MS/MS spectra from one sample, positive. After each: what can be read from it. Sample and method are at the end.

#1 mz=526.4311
dominant, 50-100%: 526.4312 [C27H60NO8+ precursor]; 327.2018 [C14H31O8+]
major, 15-50%: 509.4043 [C27H57O8+ loss of NH3]
minor, 4-15%: 133.0854; 177.1118; 89.0602
trace, 0-4%: 283.1750 [C12H27O7+]; 221.1382; 239.1495; 509.1879; 524.7537; 309.1903
-> C27H60NO8+; most likely C27H56O8 as [M+NH4]+. No structure assigned. It comes off at 2.0 min.

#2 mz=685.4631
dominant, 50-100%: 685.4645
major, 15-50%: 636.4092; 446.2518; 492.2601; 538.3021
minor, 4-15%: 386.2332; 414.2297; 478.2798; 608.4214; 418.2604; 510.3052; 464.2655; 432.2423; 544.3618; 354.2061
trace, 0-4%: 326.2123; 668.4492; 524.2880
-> Unknown. It comes off at 2.1 min.

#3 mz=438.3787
dominant, 50-100%: 239.1488 [C10H23O6+]; 438.3792 [C23H52NO6+ precursor]; 421.3531 [C23H49O6+ loss of NH3]
major, 15-50%: 133.0854
minor, 4-15%: 89.0601; 177.1107
trace, 0-4%: 195.1232; 151.0958
-> C23H52NO6+; most likely C23H48O6 as [M+NH4]+. No structure assigned. Class: Organooxygen compounds. It comes off at 2.1 min.
Structure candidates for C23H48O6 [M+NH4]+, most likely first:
2-[2-[2-[2-(2-tridecoxyethoxy)ethoxy]ethoxy]ethoxy]ethanol, CCCCCCCCCCCCCOCCOCCOCCOCCOCCO (20%)
CCCCCCCCCCCC(C)OCCOCCOCCOCCOCCO (in silico) (8%)
CC(C)CC(C)CCCC(C)CCOCCOCCOCCOCCOCCO (3%)
none of these (69%)

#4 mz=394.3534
dominant, 50-100%: 195.1223 [C8H19O5+]; 377.3263 [C21H45O5+ loss of NH3]; 394.3517 [C21H48NO5+ precursor]
major, 15-50%: 133.0858
minor, 4-15%: 89.0603; 177.1108
trace, 0-4%: 151.0956; 107.0719
-> C21H48NO5+; most likely C21H44O5 as [M+NH4]+. No structure assigned. Class: Organooxygen compounds. It comes off at 2.2 min.
Structure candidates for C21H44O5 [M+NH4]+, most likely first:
2-[2-[2-(2-tridecoxyethoxy)ethoxy]ethoxy]ethanol, CCCCCCCCCCCCCOCCOCCOCCOCCO (26%)
2-[2-[2-[2-(11-methyldodecoxy)ethoxy]ethoxy]ethoxy]ethanol, CC(C)CCCCCCCCCCOCCOCCOCCOCCO (3%)
none of these (71%)

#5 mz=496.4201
dominant, 50-100%: 496.4216 [C26H58NO7+ precursor]; 283.1752 [C12H27O7+]
major, 15-50%: 479.3947 [C26H55O7+ loss of NH3]
minor, 4-15%: 133.0858; 89.0605; 177.1121
trace, 0-4%: 239.1488; 195.1225; 282.2881; 221.1373; 265.1635
-> C26H58NO7+; most likely C26H54O7 as [M+NH4]+. No structure assigned. It comes off at 2.5 min.
Structure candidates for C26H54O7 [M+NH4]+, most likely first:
3,6,9,12,15,18-Hexaoxadotriacontan-1-ol, CCCCCCCCCCCCCCOCCOCCOCCOCCOCCOCCO (30%)
CCCCCCCCCCCCC(C)OCCOCCOCCOCCOCCOCCO (in silico) (7%)
none of these (63%)

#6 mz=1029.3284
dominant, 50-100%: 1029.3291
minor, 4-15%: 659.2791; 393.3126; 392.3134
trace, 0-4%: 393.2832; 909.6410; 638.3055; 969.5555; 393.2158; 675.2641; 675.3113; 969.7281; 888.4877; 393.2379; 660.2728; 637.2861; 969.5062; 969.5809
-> Not annotated. It comes off at 2.5 min.

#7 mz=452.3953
dominant, 50-100%: 239.1479 [C10H23O6+]; 452.3939 [C24H54NO6+ precursor]
major, 15-50%: 435.3665 [C24H51O6+ loss of NH3]; 133.0856
minor, 4-15%: 89.0597; 177.1104
trace, 0-4%: 195.1219; 151.0942
-> C24H54NO6+; most likely C24H50O6 as [M+NH4]+. No structure assigned. Class: Organooxygen compounds. It comes off at 2.5 min.
Structure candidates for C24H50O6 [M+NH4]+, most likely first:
CCCCCCCCCCCCCCOCCOCCOCCOCCOCCO (43%)
CCCCCCCCCCCCC(C)OCCOCCOCCOCCOCCO (in silico) (5%)
none of these (52%)

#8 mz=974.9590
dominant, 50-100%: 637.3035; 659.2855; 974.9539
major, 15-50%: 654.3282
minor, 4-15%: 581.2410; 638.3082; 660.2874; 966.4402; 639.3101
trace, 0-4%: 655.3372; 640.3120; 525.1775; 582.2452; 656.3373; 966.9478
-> Not annotated. It comes off at 2.6 min.

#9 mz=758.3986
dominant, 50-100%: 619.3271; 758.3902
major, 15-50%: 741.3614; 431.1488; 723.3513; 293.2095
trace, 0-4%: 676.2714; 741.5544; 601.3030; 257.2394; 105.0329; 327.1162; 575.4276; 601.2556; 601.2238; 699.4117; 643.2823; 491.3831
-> Not annotated. It comes off at 2.7 min.

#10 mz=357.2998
dominant, 50-100%: 357.3000 [C21H41O4+ precursor]; 339.2875 [C21H39O3+ loss of H2O]; 265.2508 [C18H33O+ loss of C3H8O3]
major, 15-50%: 247.2421 [C18H31+]
minor, 4-15%: 283.2639 [C18H35O2+ loss of C3H6O2]; 135.1157 [C10H15+]; 121.1029
trace, 0-4%: 149.1324 [C11H17+]; 95.0860 [C7H11+]; 107.0876; 97.1019 [C7H13+]; 81.0720; 93.0689 [C7H9+]; 109.1012 [C8H13+]; 191.1792 [C14H23+]; 69.0700; 137.1314; 163.1488 [C12H19+]
-> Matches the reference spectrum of MG 18:1: C21H40O4, ion [M+H]+. The chain is known only by its carbons and double bonds. It comes off at 2.8 min.

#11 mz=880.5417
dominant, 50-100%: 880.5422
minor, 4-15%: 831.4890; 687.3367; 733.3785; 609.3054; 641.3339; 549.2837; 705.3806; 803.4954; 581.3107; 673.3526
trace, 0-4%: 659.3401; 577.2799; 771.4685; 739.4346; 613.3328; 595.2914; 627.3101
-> No confident match or formula. It comes off at 2.9 min.

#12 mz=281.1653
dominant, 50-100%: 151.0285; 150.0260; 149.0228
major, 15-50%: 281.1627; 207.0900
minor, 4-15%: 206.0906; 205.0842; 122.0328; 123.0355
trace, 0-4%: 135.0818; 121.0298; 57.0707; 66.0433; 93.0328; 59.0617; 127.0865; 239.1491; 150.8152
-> Unknown. It comes off at 3.0 min.

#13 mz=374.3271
dominant, 50-100%: 357.2997 [C21H41O4+ loss of NH3]; 339.2900 [C21H39O3+ loss of H2O + NH3]; 265.2532 [C18H33O+]
major, 15-50%: 374.3252 [C21H44NO4+ precursor]; 247.2419 [C18H31+]
minor, 4-15%: 283.2628 [C18H35O2+ loss of C3H9NO2]; 135.1167 [C10H15+]; 121.1008 [C9H13+]; 149.1327 [C11H17+]
trace, 0-4%: 95.0853; 83.0859; 163.1482; 81.0705; 97.1014; 165.1634; 109.1013; 69.0715; 151.1473
-> [M+NH4]+ of MG 18:1, C21H40O4. It comes off at 3.0 min.

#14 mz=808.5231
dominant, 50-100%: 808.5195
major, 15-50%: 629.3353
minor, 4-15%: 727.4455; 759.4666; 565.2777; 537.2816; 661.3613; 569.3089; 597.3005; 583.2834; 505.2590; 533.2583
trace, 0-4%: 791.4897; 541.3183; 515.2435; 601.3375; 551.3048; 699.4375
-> Unassigned. It comes off at 3.0 min.

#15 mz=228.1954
dominant, 50-100%: 228.1949 [C13H26NO2+ precursor]
major, 15-50%: 175.1484 [C13H19+ loss of 2 H2O + NH3]; 193.1564; 211.1674; 95.0863 [C7H11+]; 109.1021 [C8H13+]
minor, 4-15%: 67.0555; 81.0704 [C6H9+]; 133.1003 [C10H13+ loss of C3H13NO2]; 55.0569; 83.0859 [C6H11+]; 210.1852 [C13H24NO+ loss of H2O]; 97.1014 [C7H13+]; 151.1473 [C11H19+ loss of C2H7NO2]; 147.1145; 149.1309; 119.0865 [C9H11+]
trace, 0-4%: 69.0710 [C5H9+]
-> Ion formula C13H26NO2+; adduct and structure open. Class: Fatty Acyls. It comes off at 3.0 min.

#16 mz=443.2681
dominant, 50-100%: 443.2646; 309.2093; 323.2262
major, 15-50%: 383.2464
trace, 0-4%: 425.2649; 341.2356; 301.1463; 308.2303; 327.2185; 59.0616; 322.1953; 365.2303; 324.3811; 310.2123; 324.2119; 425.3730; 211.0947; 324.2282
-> Unknown. It comes off at 3.2 min.

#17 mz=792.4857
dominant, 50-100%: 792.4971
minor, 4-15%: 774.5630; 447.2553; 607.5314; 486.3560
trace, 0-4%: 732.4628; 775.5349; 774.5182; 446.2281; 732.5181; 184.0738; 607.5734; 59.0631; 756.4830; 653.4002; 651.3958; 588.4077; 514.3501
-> Unassigned. It comes off at 3.2 min.

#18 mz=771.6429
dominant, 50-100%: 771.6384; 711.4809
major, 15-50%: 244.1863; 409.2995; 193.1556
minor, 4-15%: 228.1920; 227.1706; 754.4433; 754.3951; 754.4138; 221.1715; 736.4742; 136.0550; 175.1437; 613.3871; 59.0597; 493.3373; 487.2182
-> Not annotated. It comes off at 3.3 min.

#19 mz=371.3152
dominant, 50-100%: 371.3142 [C22H43O4+ precursor]; 129.0544 [C6H9O3+]
major, 15-50%: 259.1905 [C14H27O4+]; 111.0436 [C6H7O2+]; 147.0646 [C6H11O4+]; 101.0606 [C5H9O2+]; 241.1812 [C14H25O3+]
minor, 4-15%: 83.0506; 71.0863 [C5H11+]; 57.0719
trace, 0-4%: 59.0613; 88.1140; 113.1317; 55.0550
-> Ion formula C22H43O4+; adduct and structure open. Class: Fatty Acyls. It comes off at 3.4 min.

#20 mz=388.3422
dominant, 50-100%: 371.3156 [C22H43O4+ loss of NH3]; 129.0541 [C6H9O3+]
major, 15-50%: 259.1891 [C14H27O4+]; 111.0443 [C6H7O2+]; 147.0649 [C6H11O4+]; 388.3448 [C22H46NO4+ precursor]; 241.1795
minor, 4-15%: 101.0603 [C5H9O2+]
trace, 0-4%: 71.0872; 83.0497; 57.0727; 371.2231; 55.0580
-> Ion formula C22H46NO4+; adduct and structure open. Class: Fatty Acyls. It comes off at 3.4 min.

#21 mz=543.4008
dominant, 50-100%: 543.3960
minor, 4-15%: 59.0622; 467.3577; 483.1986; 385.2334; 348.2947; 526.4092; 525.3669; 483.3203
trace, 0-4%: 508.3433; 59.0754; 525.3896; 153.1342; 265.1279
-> No confident match or formula. It comes off at 3.5 min.

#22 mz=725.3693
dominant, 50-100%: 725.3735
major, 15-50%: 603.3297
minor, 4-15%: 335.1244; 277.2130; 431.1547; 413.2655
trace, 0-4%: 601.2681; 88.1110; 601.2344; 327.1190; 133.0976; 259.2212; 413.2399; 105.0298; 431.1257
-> Not annotated. It comes off at 3.5 min.

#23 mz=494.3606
dominant, 50-100%: 494.3595 [C25H53NO6P+ precursor]
major, 15-50%: 322.3451 [C22H44N+]
minor, 4-15%: 476.3533 [C25H51NO5P+ loss of H2O]; 340.3565 [C22H46NO+]
trace, 0-4%: 420.3263 [C22H47NO4P+ loss of C3H6O2]; 451.3242; 476.2252; 155.0083
-> [M+H]+ of LPE O-20:1, C25H52NO6P. It comes off at 3.8 min.

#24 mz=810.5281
dominant, 50-100%: 810.5332 [C44H77NO10P+ precursor]; 311.2582 [C19H35O3+]; 385.2736
major, 15-50%: 793.5005 [C44H74O10P+ loss of NH3]
minor, 4-15%: 775.4833
trace, 0-4%: 621.4818; 627.4829; 792.5737; 625.5063; 785.9797; 775.5224; 669.5423; 184.0718; 751.4495; 627.5152; 752.5710; 671.3818; 698.4141
-> C44H77NO10P+; most likely C44H73O10P as [M+NH4]+. No structure assigned. Class: Glycerophospholipids. It comes off at 4.6 min.

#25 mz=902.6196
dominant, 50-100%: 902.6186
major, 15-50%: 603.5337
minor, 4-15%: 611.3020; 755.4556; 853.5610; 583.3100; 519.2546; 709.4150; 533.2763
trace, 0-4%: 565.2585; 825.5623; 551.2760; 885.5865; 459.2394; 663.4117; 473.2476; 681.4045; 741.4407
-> Unknown. It comes off at 4.7 min.

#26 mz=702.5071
dominant, 50-100%: 702.5079 [C38H73NO8P+ precursor]
major, 15-50%: 371.1005; 355.0709; 184.0734 [C5H15NO4P+]; 429.0875; 445.1197
minor, 4-15%: 341.0191; 281.0508; 667.1773; 644.2986; 223.0637 [C14H9NO2+•]; 267.0001; 643.2947; 297.0841
trace, 0-4%: 207.0317; 519.1351; 653.4766; 315.0912
-> Fragments are those of a phosphatidylcholine. Mass fits PC 30:2, C38H72NO8P, as [M+H]+. It comes off at 4.8 min.

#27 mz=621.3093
dominant, 50-100%: 621.3114 [C33H51O7P2+ precursor]
major, 15-50%: 509.1844 [C25H35O7P2+]; 565.2475 [C29H43O7P2+ loss of C4H8]
minor, 4-15%: 453.1233 [C21H27O7P2+]; 223.0509; 335.1775; 279.1152
trace, 0-4%: 271.2057 [C19H27O+]; 433.1537 [C19H31O7P2+]; 397.0608 [C17H19O7P2+]; 215.1426 [C15H19O+]; 243.1754; 241.0623; 241.1964; 297.1263; 377.0910; 213.1636
-> C33H51O7P2+; most likely C33H50O7P2 as [M+H]+. No structure assigned. Class: Benzene and substituted derivatives. It comes off at 4.8 min.
Structure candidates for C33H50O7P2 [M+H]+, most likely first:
CC(C)(C)c1ccc(OP2OCC3(CO2)COP(=O)(Oc2ccc(C(C)(C)C)cc2C(C)(C)C)OC3)c(C(C)(C)C)c1 (30%)
CC(C)(C)c1ccc(OP2(=O)OCC3(CO2)COP(=O)(c2ccc(C(C)(C)C)cc2C(C)(C)C)OC3)c(C(C)(C)C)c1 (in silico) (4%)
none of these (66%)

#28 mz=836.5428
dominant, 50-100%: 836.5377 [C46H79NO10P+ precursor]; 337.2730 [C21H37O3+]; 385.2745 [C25H37O3+]
major, 15-50%: 819.5168 [C46H76O10P+ loss of NH3]
minor, 4-15%: 801.5054 [C46H74O9P+ loss of H2O + NH3]; 778.5885; 361.2757 [C23H37O3+]
trace, 0-4%: 647.5059; 783.4927; 339.2899; 219.1752; 387.2916; 777.5823; 184.0711; 383.2546; 818.5760; 245.2271; 220.1786
-> C46H79NO10P+; most likely C46H75O10P as [M+NH4]+. No structure assigned. Class: Glycerophospholipids. It comes off at 4.9 min.

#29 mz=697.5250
dominant, 50-100%: 697.5248 [C37H75N2NaO6P+ precursor]
major, 15-50%: 638.4519 [C34H66NNaO6P+ loss of C3H9N]; 514.4597
trace, 0-4%: 474.4684; 695.3031; 492.4770; 146.9812
-> [M+Na]+ of SM 32:1;O2, C37H75N2O6P. It comes off at 5.1 min.

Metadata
Species: Homo sapiens
Study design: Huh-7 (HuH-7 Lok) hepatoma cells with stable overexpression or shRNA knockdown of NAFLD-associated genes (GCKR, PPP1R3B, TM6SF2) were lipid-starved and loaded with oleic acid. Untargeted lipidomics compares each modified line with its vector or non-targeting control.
Strain: HuH-7 Lok
Method: positive mode QTOF lipidomics
Medium: delipidated serum DMEM
Material: cultured hepatoma cells
Treatment: oleic acid 200 uM
Genotype: non-targeting shRNA control
Time: 24 h
Data set: Metabolomics Workbench ST000678 - GNPS - Functional genomics study on Non Alcoholic fatty liver disease (NAFLD)
